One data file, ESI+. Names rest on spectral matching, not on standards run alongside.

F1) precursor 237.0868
(74.0236, 11%) (C2H4NO2+)
(94.0652, 46%) (C6H8N+)
(95.0686, 4%)
(99.0077, 17%) (C4H3O3+)
(104.0496, 10%) (C7H6N+)
(118.0652, 48%) (C8H8N+)
(119.0687, 5%)
(120.0445, 24%) (C7H6NO+ (piece *c1ccccc1NC=O))
(132.0444, 11%) (C8H6NO+)
(136.0758, 88%) (C8H10NO+)
(137.0793, 8%)
(146.0602, 100%) (C9H8NO+ (C2H5NO3 lost))
(147.0636, 12%)
(148.0399, 7%) (C8H6NO2+ (piece *C(=O)c1ccccc1NC=O))
(150.0551, 22%) (C8H8NO2+ (piece *C(=O)c1ccccc1NC=O))
(164.0708, 3%) (C9H10NO2+ (piece *CC(=O)c1ccccc1NC=O))
(174.0552, 62%) (C10H8NO2+ (CH5NO2 lost))
(175.0587, 6%)
(192.0656, 16%) (C10H10NO3+ (CH3NO lost))
(202.0497, 8%) (C11H8NO3+ (H2O + NH3 lost))
Annotation: C11H12N2O4, seen as [M+H]+. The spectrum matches Formylkynurenine, NC(CC(=O)c1ccccc1NC=O)C(=O)O (MSI level 2). Elutes at 268 s.

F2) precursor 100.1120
(55.0537, 15%) (C4H7+ (C2H7N lost))
(56.0559, 7%)
(56.9653, 11%)
(60.0437, 10%)
(60.9865, 13%)
(61.0069, 14%)
(61.0396, 5%)
(67.0019, 5%)
(68.0062, 8%)
(68.0232, 6%)
(68.9836, 6%)
(69.0176, 7%)
(70.0134, 12%)
(72.9372, 11%)
(76.9991, 7%)
(78.9964, 5%)
(79.0179, 7%)
(82.0145, 13%)
(82.0644, 6%)
(83.0858, 100%) (C6H11+ (NH3 lost))
(84.9620, 5%)
(85.0127, 8%)
Annotation: Composition C6H14N+; not identified further. Estimated probability 1.00. Elutes at 236 s.

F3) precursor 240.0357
(78.9668, 19%) (CH3S2+)
(88.0216, 44%) (C3H6NS+)
(88.0393, 42%) (C3H6NO2+)
(94.9619, 22%) (CH3OS2+)
(106.9627, 5%) (C2H3OS2+)
(134.0272, 100%) (C4H8NO2S+)
(135.0301, 6%)
(136.0221, 7%) (C7H6NS+)
(136.9733, 7%) (C3H5O2S2+)
Annotation: Ion C7H14NO4S2+, likely [M+H]+ of C7H13NO4S2; structure open. Likely class: Carboxylic acids and derivatives. Estimated probability 0.97. Elutes at 240 s.

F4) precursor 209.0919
(70.0652, 4%)
(74.0235, 37%) (C2H4NO2+)
(84.9597, 12%)
(91.0547, 4%)
(94.0651, 100%) (C6H8N+ (piece *c1ccccc1N))
(95.0686, 6%)
(99.0076, 21%) (C4H3O3+)
(104.0494, 13%) (C7H6N+)
(118.0656, 60%) (C8H8N+ (C2H5NO3 lost))
(119.0686, 4%)
(120.0444, 58%) (C7H6NO+ (piece *C(=O)c1ccccc1N))
(132.0448, 22%) (C8H6NO+ (C2H7NO2 lost))
(136.0756, 37%) (C8H10NO+ (piece *CC(=O)c1ccccc1N))
(137.0793, 4%)
(146.0604, 84%) (C9H8NO+ (CH5NO2 lost))
(147.0637, 10%)
(150.0549, 14%) (C8H8NO2+ (C2H5NO lost))
(174.0553, 38%) (C10H8NO2+ (H2O + NH3 lost))
(175.0594, 4%)
(186.9666, 4%)
(192.0658, 7%) (C10H10NO3+ (NH3 lost))
Annotation: [M+H]+, C10H12N2O3, Nc1ccccc1C(=O)CC(N)C(=O)O, Kynurenine [level 2] A positional isomer or stereoisomer could give the same spectrum. Compound class: Organic oxygen compounds / Organooxygen compounds. Elutes at 271 s.

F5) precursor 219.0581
(73.0108, 15%) (C3H5S+)
(201.0481, 100%) (C11H9N2S+ (H2O lost))
(202.0506, 15%)
(203.0435, 4%)
(219.0591, 11%) (C11H11N2OS+ precursor)
Annotation: Ion C11H11N2OS+, likely [M+H]+ of C11H10N2OS; structure open. Estimated probability 0.92. Elutes at 330 s.

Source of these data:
Organism or sample type: Pseudomonas aeruginosa
MS platform: maXis
Preparation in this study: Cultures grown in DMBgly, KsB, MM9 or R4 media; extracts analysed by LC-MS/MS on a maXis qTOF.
Medium: DMBgly
Strain: TUEPA
Title: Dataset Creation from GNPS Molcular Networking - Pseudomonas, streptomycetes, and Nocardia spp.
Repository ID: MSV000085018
